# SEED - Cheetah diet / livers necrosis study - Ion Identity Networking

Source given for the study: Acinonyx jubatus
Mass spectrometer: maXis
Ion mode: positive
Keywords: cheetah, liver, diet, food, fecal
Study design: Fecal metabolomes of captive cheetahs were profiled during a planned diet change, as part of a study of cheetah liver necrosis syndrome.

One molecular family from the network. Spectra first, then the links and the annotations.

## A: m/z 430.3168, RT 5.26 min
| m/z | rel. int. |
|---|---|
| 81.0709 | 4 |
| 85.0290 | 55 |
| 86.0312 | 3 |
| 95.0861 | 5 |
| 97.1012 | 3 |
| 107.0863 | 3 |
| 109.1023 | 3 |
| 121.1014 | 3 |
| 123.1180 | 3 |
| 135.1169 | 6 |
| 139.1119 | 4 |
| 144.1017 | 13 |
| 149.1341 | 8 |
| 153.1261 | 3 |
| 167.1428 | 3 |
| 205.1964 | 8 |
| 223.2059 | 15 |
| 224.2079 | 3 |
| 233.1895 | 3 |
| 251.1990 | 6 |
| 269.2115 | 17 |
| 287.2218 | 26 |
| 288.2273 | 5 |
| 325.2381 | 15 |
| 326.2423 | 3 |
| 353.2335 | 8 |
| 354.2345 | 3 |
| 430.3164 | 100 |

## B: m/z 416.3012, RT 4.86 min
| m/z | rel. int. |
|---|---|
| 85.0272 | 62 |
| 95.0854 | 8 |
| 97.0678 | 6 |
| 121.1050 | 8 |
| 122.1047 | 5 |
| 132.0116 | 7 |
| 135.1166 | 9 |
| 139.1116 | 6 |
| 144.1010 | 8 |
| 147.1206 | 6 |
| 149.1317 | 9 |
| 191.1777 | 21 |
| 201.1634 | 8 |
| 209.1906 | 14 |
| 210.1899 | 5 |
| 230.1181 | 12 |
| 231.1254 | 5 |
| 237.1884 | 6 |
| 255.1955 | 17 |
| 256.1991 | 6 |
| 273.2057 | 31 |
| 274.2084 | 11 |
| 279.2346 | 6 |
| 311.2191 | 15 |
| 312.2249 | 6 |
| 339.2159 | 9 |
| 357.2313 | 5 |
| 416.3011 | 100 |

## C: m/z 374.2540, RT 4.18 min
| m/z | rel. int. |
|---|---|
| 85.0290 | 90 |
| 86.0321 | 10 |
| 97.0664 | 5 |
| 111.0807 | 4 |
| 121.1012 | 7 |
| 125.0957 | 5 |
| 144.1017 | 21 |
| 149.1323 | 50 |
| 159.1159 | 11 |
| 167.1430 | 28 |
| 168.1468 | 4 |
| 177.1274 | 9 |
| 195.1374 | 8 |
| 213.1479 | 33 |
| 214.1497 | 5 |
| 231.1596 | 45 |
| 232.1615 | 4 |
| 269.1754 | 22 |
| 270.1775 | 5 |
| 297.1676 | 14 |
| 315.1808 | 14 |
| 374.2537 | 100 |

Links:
A = C +C4H8 (56.0628)
B = C +C3H6 (42.0472)

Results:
C: Level 3: CAR 12:1;O2 | C19H35NO6 | [M+H]+.
A: Assigned ions: 287.2218 C16H31O4+, 269.2115 C16H29O3+, 85.0290 C4H5O2+. [M+H]+ of CAR 16:1;O2, C23H43NO6 (rule-based lipid annotation).
B: [M+H]+ of CAR 15:1;O2, C22H41NO6 (rule-based lipid annotation). The places of the oxygens and of any double bond are not determined.
